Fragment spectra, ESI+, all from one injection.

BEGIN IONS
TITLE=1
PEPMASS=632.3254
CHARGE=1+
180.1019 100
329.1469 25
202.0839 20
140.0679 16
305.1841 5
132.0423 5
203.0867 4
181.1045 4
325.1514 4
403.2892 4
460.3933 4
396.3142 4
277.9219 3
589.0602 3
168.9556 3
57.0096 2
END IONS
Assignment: No annotation. Observed at 4.2 min.

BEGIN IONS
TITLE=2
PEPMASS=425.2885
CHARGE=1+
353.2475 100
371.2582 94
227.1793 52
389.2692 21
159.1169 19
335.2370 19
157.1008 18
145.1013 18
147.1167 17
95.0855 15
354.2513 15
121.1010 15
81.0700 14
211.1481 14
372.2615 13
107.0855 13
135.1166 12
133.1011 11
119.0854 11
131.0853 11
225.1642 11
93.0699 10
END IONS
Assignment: C24H41O6+; most likely C24H40O6 as [M+H]+. No structure assigned. Class: Steroids and steroid derivatives. Observed at 4.2 min.
Ranked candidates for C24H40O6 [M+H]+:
  CC(CCC(=O)O)C1CCC2C3C(O)C(O)C4CC(O)CCC4(C)C3CC(O)C12C (17%)
  CC(CCC(=O)O)C1(O)CCC2C3C(O)CC4CC(O)CCC4(C)C3CC(O)C21C (12%)
  CC(CCC(=O)O)C1C(O)CC2C3C(O)CC4CC(O)CCC4(C)C3CC(O)C21C (8%)
  1beta-Hydroxycholic acid, CC(CCC(=O)O)C1CCC2C3C(O)CC4CC(O)CC(O)C4(C)C3CC(O)C12C (8%)
  something else (55%)
Annotated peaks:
  389.2692 = C24H37O4+
  371.2582 = C24H35O3+
  353.2475 = C24H33O2+
  335.2370 = C24H31O+
  227.1793 = C17H23+
  225.1642 = C17H21+
  211.1481 = C16H19+
  159.1169 = C12H15+
  157.1008 = C12H13+
  147.1167 = C11H15+
  145.1013 = C11H13+
  135.1166 = C10H15+
  133.1011 = C10H13+
  131.0853 = C10H11+
  121.1010 = C9H13+
  119.0854 = C9H11+
  107.0855 = C8H11+
  95.0855 = C7H11+
  93.0699 = C7H9+
  81.0700 = C6H9+

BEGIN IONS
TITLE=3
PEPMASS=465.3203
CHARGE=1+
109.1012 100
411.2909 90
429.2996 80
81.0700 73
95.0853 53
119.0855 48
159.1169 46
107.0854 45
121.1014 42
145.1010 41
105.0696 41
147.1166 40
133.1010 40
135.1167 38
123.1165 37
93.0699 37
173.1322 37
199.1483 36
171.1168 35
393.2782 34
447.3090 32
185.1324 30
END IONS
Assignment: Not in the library, but it fragments like Gymnemagenin (CC1(C)CC2C3=CCC4C5(C)CCC(O)C(C)(CO)C5CCC4(C)C3(C)CC(O)C2(CO)C(O)C1O) offset by -42.0470 = -C3H6. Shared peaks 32, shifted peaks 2. Formula C27H44O6, [M+H]+. The formula is firmer than the structure. Observed at 4.2 min.
Annotated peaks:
  199.1483 = C15H19+
  185.1324 = C14H17+
  173.1322 = C13H17+
  171.1168 = C13H15+
  159.1169 = C12H15+
  147.1166 = C11H15+
  145.1010 = C11H13+
  135.1167 = C10H15+
  133.1010 = C10H13+
  123.1165 = C9H15+
  121.1014 = C9H13+
  119.0855 = C9H11+
  109.1012 = C8H13+
  107.0854 = C8H11+
  105.0696 = C8H9+
  95.0853 = C7H11+
  93.0699 = C7H9+
  81.0700 = C6H9+

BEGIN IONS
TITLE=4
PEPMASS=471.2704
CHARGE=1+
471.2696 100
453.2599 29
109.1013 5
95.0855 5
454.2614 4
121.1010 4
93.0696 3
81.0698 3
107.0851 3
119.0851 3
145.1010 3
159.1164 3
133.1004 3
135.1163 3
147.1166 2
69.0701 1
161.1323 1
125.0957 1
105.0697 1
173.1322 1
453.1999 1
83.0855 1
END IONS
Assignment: C26H40NaO6+; most likely C26H40O6 as [M+Na]+. No structure assigned. Observed at 4.3 min.
Annotated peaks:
  471.2696 = C26H40NaO6+ (precursor)
  453.2599 = C26H38NaO5+
  161.1323 = C12H17+
  159.1164 = C12H15+
  147.1166 = C11H15+
  145.1010 = C11H13+
  135.1163 = C10H15+
  133.1004 = C10H13+
  125.0957 = C8H13O+
  121.1010 = C9H13+
  119.0851 = C9H11+
  109.1013 = C8H13+
  107.0851 = C8H11+
  105.0697 = C8H9+
  95.0855 = C7H11+
  93.0696 = C7H9+
  81.0698 = C6H9+
  69.0701 = C5H9+

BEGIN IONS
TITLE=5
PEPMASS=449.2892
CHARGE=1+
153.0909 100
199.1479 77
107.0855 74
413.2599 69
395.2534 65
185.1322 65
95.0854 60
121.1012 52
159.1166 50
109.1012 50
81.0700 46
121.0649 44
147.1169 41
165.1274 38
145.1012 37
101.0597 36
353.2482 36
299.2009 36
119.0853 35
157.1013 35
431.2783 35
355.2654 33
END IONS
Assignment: Ion formula C26H41O6+; adduct and structure open. Observed at 4.4 min.
Annotated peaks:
  431.2783 = C26H39O5+
  353.2482 = C24H33O2+
  299.2009 = C20H27O2+
  199.1479 = C15H19+
  185.1322 = C14H17+
  165.1274 = C11H17O+
  159.1166 = C12H15+
  157.1013 = C12H13+
  153.0909 = C9H13O2+
  147.1169 = C11H15+
  145.1012 = C11H13+
  121.1012 = C9H13+
  121.0649 = C8H9O+
  119.0853 = C9H11+
  109.1012 = C8H13+
  107.0855 = C8H11+
  101.0597 = C5H9O2+
  95.0854 = C7H11+
  81.0700 = C6H9+

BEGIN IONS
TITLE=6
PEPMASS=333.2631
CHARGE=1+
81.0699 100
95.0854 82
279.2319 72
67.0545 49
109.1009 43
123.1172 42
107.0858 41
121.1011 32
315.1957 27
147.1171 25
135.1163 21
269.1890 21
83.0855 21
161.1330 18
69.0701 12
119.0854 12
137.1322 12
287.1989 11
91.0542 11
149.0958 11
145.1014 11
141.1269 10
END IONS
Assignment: C18H37O5+; most likely C18H36O5 as [M+H]+. No structure assigned. Class: Fatty Acyls. Observed at 4.5 min.
Annotated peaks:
  279.2319 = C18H31O2+
  161.1330 = C12H17+
  149.0958 = C10H13O+
  147.1171 = C11H15+
  145.1014 = C11H13+
  141.1269 = C9H17O+
  137.1322 = C10H17+
  135.1163 = C10H15+
  123.1172 = C9H15+
  121.1011 = C9H13+
  119.0854 = C9H11+
  109.1009 = C8H13+
  107.0858 = C8H11+
  95.0854 = C7H11+
  91.0542 = C7H7+
  83.0855 = C6H11+
  81.0699 = C6H9+
  69.0701 = C5H9+
  67.0545 = C5H7+

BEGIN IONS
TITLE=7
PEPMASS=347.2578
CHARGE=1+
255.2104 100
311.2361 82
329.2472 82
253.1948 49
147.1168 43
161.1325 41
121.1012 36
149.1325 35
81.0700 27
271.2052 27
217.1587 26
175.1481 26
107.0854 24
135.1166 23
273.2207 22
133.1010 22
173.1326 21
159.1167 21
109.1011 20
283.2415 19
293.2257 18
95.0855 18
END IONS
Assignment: Level 3: related to the [M+H-H2O]+ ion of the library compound, CC(C=CC(=O)O)C1CCC2C3CCC4CC(O)CCC4(C)C3CC(O)C12C, with -C2H2 (-26.0157 Da). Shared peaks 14, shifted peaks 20. That gives C22H35O3+. The formula is firmer than the structure. Observed at 4.5 min.
Annotated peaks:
  329.2472 = C22H33O2+
  311.2361 = C22H31O+
  293.2257 = C22H29+
  283.2415 = C21H31+
  255.2104 = C19H27+
  253.1948 = C19H25+
  175.1481 = C13H19+
  173.1326 = C13H17+
  161.1325 = C12H17+
  159.1167 = C12H15+
  149.1325 = C11H17+
  147.1168 = C11H15+
  135.1166 = C10H15+
  133.1010 = C10H13+
  121.1012 = C9H13+
  109.1011 = C8H13+
  107.0854 = C8H11+
  95.0855 = C7H11+
  81.0700 = C6H9+

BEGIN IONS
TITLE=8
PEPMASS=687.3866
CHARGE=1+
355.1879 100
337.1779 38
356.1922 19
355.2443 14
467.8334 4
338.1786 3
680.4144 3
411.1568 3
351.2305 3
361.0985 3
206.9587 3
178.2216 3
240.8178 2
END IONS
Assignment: Ion formula C40H56NaO8+; adduct and structure open. Observed at 4.6 min.
Annotated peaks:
  355.2443 = C18H36NaO5+
  355.1879 = C20H28NaO4+
  337.1779 = C20H26NaO3+

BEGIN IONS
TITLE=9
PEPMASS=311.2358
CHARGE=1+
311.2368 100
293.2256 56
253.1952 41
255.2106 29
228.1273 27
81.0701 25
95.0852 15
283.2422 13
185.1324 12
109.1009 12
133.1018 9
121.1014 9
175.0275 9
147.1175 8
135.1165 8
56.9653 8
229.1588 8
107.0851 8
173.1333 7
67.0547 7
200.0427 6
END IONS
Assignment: Ion formula C22H31O+; adduct and structure open. Observed at 4.6 min.
Annotated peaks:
  311.2368 = C22H31O+ (precursor)
  293.2256 = C22H29+
  283.2422 = C21H31+
  255.2106 = C19H27+
  253.1952 = C19H25+
  229.1588 = C16H21O+
  185.1324 = C14H17+
  173.1333 = C13H17+
  147.1175 = C11H15+
  135.1165 = C10H15+
  133.1018 = C10H13+
  121.1014 = C9H13+
  109.1009 = C8H13+
  107.0851 = C8H11+
  95.0852 = C7H11+
  81.0701 = C6H9+
  67.0547 = C5H7+

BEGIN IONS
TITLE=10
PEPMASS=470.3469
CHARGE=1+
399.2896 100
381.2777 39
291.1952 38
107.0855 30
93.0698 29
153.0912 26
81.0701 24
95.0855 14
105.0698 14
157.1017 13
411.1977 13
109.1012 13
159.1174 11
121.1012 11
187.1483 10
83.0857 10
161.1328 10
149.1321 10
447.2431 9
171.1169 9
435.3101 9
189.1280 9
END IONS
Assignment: C26H48NO6+; most likely C26H44O6 as [M+NH4]+. No structure assigned. Observed at 5.3 min.
Annotated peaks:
  435.3101 = C26H43O5+
  399.2896 = C26H39O3+
  381.2777 = C26H37O2+
  189.1280 = C13H17O+
  187.1483 = C14H19+
  171.1169 = C13H15+
  161.1328 = C12H17+
  159.1174 = C12H15+
  157.1017 = C12H13+
  153.0912 = C9H13O2+
  149.1321 = C11H17+
  121.1012 = C9H13+
  109.1012 = C8H13+
  107.0855 = C8H11+
  105.0698 = C8H9+
  95.0855 = C7H11+
  93.0698 = C7H9+
  83.0857 = C6H11+
  81.0701 = C6H9+

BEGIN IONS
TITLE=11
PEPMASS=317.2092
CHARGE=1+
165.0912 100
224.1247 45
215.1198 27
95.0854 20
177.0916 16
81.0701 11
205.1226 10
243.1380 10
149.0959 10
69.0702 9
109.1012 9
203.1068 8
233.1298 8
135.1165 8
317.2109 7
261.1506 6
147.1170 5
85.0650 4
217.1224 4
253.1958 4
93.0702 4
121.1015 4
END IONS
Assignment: Ion formula C20H29O3+; adduct and structure open. Observed at 5.4 min.
Annotated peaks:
  317.2109 = C20H29O3+ (precursor)
  253.1958 = C19H25+
  243.1380 = C16H19O2+
  205.1226 = C13H17O2+
  203.1068 = C13H15O2+
  177.0916 = C11H13O2+
  165.0912 = C10H13O2+
  149.0959 = C10H13O+
  147.1170 = C11H15+
  135.1165 = C10H15+
  109.1012 = C8H13+
  95.0854 = C7H11+
  85.0650 = C5H9O+
  81.0701 = C6H9+
  69.0702 = C5H9+

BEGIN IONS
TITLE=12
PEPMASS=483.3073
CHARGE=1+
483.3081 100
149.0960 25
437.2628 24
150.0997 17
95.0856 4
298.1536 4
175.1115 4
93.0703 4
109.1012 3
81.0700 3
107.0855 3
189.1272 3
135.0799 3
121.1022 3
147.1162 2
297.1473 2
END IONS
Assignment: Ion formula C28H44NaO5+; adduct and structure open. Another ion of the same compound would help confirm this. Observed at 5.7 min.
Annotated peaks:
  483.3081 = C28H44NaO5+ (precursor)
  298.1536 = C17H23NaO3+•
  189.1272 = C13H17O+
  175.1115 = C12H15O+
  149.0960 = C10H13O+
  147.1162 = C11H15+
  135.0799 = C9H11O+
  109.1012 = C8H13+
  107.0855 = C8H11+
  95.0856 = C7H11+
  93.0703 = C7H9+
  81.0700 = C6H9+

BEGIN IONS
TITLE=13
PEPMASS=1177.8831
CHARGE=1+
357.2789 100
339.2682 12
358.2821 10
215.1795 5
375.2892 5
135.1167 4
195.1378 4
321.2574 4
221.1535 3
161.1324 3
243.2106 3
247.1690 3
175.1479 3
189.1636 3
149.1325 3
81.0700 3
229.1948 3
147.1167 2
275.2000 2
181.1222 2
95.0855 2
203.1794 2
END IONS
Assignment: No annotation. Observed at 5.7 min.

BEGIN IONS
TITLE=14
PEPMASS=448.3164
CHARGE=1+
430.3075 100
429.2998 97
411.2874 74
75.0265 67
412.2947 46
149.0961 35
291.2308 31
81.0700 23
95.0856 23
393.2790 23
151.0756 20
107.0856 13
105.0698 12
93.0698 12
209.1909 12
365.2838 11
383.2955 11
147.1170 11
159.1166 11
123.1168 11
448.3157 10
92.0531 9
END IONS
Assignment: Formula C25H41N3O4 ([M+H]+), rings plus double bonds: 7. No structure assigned. Observed at 5.9 min.
Annotated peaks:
  448.3157 = C25H42N3O4+ (precursor)
  430.3075 = C25H40N3O3+
  429.2998 = C25H39N3O3+•
  412.2947 = C25H38N3O2+
  411.2874 = C25H37N3O2+•
  393.2790 = C25H35N3O+•
  365.2838 = C24H35N3+•
  209.1909 = C14H25O+
  159.1166 = C12H15+
  151.0756 = C9H11O2+
  149.0961 = C10H13O+
  147.1170 = C11H15+
  123.1168 = C9H15+
  107.0856 = C8H11+
  105.0698 = C8H9+
  95.0856 = C7H11+
  93.0698 = C7H9+
  81.0700 = C6H9+

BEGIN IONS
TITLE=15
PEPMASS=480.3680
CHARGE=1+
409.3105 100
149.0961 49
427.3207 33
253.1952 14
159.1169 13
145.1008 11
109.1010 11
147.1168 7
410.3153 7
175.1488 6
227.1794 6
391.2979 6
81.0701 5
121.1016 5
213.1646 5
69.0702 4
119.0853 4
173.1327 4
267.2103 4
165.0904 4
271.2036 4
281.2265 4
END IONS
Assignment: C28H50NO5+; most likely C28H46O5 as [M+NH4]+. No structure assigned. Observed at 5.9 min.
Annotated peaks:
  427.3207 = C28H43O3+
  409.3105 = C28H41O2+
  391.2979 = C28H39O+
  253.1952 = C19H25+
  227.1794 = C17H23+
  213.1646 = C16H21+
  175.1488 = C13H19+
  173.1327 = C13H17+
  159.1169 = C12H15+
  149.0961 = C10H13O+
  147.1168 = C11H15+
  145.1008 = C11H13+
  121.1016 = C9H13+
  119.0853 = C9H11+
  109.1010 = C8H13+
  81.0701 = C6H9+
  69.0702 = C5H9+

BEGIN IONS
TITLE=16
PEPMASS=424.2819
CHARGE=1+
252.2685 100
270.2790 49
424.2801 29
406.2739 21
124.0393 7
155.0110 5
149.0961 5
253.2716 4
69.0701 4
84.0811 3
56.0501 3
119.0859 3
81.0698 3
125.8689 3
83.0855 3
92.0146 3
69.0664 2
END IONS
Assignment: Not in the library, but it fragments like LPE O-16:1 offset by -14.0157 = -CH2. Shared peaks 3, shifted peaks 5. Ion C20H43NO6P+, neutral C20H42NO6P. Probably one CH2 fewer (demethylated form or lower homolog); the site is not known. The link is tentative. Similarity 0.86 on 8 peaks. Observed at 6.0 min.
Annotated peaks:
  424.2801 = C20H43NO6P+ (precursor)
  270.2790 = C17H36NO+
  252.2685 = C17H34N+
  155.0110 = C3H8O5P+
  84.0811 = C5H10N+
  83.0855 = C6H11+
  81.0698 = C6H9+
  69.0701 = C5H9+

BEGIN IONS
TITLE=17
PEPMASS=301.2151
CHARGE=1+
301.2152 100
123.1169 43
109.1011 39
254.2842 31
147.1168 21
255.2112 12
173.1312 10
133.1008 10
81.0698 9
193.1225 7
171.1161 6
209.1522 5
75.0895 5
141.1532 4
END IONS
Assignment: Ion formula C20H29O2+; adduct and structure open. Observed at 6.1 min.
Ranked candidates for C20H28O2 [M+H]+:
  Grandiflorenic acid, C=C1CC23CCC4C(C)(C(=O)O)CCCC4(C)C2=CCC1C3 (16%)
  C=C(C)C1=CC2=CCC3C(C)(C(=O)O)CCCC3(C)C2CC1 (13%)
  C=CC1=C2C=CC3C(C)(C(=O)O)CCCC3(C)C2CCC1C (7%)
  C=C1CC2C1CC=C1C2CCC2C(C)(C(=O)O)CCCC12C (3%)
  something else (61%)
Annotated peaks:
  301.2152 = C20H29O2+ (precursor)
  255.2112 = C19H27+
  193.1225 = C12H17O2+
  171.1161 = C13H15+
  147.1168 = C11H15+
  133.1008 = C10H13+
  123.1169 = C9H15+
  109.1011 = C8H13+
  81.0698 = C6H9+

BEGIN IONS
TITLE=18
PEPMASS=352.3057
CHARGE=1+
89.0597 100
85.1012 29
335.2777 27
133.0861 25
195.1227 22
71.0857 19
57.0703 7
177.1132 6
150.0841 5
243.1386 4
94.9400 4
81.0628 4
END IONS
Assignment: C18H42NO5+; most likely C18H38O5 as [M+NH4]+. No structure assigned. Class: Organooxygen compounds. Observed at 6.2 min.
Ranked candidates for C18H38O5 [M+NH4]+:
  2-[2-[2-(2-decoxyethoxy)ethoxy]ethoxy]ethanol, CCCCCCCCCCOCCOCCOCCOCCO (37%)
  2-[2-[2-[2-(8-methylnonoxy)ethoxy]ethoxy]ethoxy]ethanol, CC(C)CCCCCCCOCCOCCOCCOCCO (5%)
  something else (58%)
Annotated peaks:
  195.1227 = C8H19O5+
  85.1012 = C6H13+
  71.0857 = C5H11+
  57.0703 = C4H9+

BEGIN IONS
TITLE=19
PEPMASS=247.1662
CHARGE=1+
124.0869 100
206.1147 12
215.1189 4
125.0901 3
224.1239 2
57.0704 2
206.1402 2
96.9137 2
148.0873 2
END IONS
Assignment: Ion formula C12H19N6+; adduct and structure open. Observed at 6.2 min.
Annotated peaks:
  124.0869 = C6H10N3+

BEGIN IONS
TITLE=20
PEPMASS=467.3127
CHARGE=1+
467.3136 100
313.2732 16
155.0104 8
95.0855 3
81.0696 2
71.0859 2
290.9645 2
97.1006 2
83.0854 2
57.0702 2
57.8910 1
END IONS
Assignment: Ion formula C28H44NaO4+; adduct and structure open. Another ion of the same compound would help confirm this. Observed at 6.4 min.
Annotated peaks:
  467.3136 = C28H44NaO4+ (precursor)
  313.2732 = C19H37O3+
  97.1006 = C7H13+
  95.0855 = C7H11+
  83.0854 = C6H11+
  81.0696 = C6H9+
  71.0859 = C5H11+
  57.0702 = C4H9+

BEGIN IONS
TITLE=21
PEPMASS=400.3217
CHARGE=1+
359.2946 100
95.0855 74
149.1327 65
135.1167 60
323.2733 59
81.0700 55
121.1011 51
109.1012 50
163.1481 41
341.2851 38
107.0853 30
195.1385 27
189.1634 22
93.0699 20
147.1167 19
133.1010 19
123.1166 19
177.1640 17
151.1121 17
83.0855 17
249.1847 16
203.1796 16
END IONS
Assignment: Ion formula C26H42NO2+; adduct and structure open. Class: Steroids and steroid derivatives. Observed at 6.7 min.
Annotated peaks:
  359.2946 = C24H39O2+
  341.2851 = C24H37O+
  323.2733 = C24H35+
  249.1847 = C16H25O2+
  203.1796 = C15H23+
  195.1385 = C12H19O2+
  189.1634 = C14H21+
  177.1640 = C13H21+
  163.1481 = C12H19+
  151.1121 = C10H15O+
  149.1327 = C11H17+
  147.1167 = C11H15+
  135.1167 = C10H15+
  133.1010 = C10H13+
  123.1166 = C9H15+
  121.1011 = C9H13+
  109.1012 = C8H13+
  107.0853 = C8H11+
  95.0855 = C7H11+
  93.0699 = C7H9+
  83.0855 = C6H11+
  81.0700 = C6H9+

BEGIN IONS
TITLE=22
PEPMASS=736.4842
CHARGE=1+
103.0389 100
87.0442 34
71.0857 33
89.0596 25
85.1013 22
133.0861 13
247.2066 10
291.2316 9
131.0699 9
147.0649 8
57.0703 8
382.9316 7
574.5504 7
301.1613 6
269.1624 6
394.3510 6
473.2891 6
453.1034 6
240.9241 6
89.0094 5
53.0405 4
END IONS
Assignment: C37H70NO13+; most likely C37H66O13 as [M+NH4]+. No structure assigned. Observed at 6.7 min.
Ranked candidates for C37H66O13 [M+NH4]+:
  CCCCCCCCCc1ccc(OCCOCCOCCOCCOCCOCCOCCOCCOCCOCCOCC(=O)O)cc1 (45%)
  CCC(C)CCC(CC)c1ccc(OCCOCCOCCOCCOCCOCCOCCOCCOCCOCCOCC(=O)O)cc1 (7%)
  something else (48%)
Annotated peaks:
  291.2316 = C19H31O2+
  247.2066 = C17H27O+
  147.0649 = C6H11O4+
  133.0861 = C6H13O3+
  131.0699 = C6H11O3+
  103.0389 = C4H7O3+
  89.0596 = C4H9O2+
  87.0442 = C4H7O2+
  85.1013 = C6H13+
  71.0857 = C5H11+
  57.0703 = C4H9+

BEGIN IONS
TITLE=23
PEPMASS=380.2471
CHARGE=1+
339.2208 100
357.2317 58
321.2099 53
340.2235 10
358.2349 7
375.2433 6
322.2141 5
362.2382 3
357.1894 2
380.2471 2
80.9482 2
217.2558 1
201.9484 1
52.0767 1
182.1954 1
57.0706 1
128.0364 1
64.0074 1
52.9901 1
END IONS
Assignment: Unassigned. Observed at 6.8 min.

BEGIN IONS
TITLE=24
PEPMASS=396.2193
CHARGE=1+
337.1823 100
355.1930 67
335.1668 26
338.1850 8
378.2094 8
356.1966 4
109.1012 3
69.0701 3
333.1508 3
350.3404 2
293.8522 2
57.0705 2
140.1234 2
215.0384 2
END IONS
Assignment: Level 4: C21H34NO4S+. Observed at 6.9 min.
Annotated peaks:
  378.2094 = C21H32NO3S+
  355.1930 = C19H31O4S+
  337.1823 = C19H29O3S+
  335.1668 = C19H27O3S+

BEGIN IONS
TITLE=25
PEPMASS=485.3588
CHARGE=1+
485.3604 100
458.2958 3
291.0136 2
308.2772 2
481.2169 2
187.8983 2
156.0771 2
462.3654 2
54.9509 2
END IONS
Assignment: No annotation. Observed at 7.0 min.

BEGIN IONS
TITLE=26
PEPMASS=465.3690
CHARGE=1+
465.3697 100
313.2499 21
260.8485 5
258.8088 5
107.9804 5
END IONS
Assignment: Ion formula C30H50NaO2+; adduct and structure open. Observed at 8.4 min.
Annotated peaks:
  465.3697 = C30H50NaO2+ (precursor)
  313.2499 = C20H34NaO+

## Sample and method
Source: Rattus norvegicus
Acquired on: maXis
Method: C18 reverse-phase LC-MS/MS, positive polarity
Material: feces
Project: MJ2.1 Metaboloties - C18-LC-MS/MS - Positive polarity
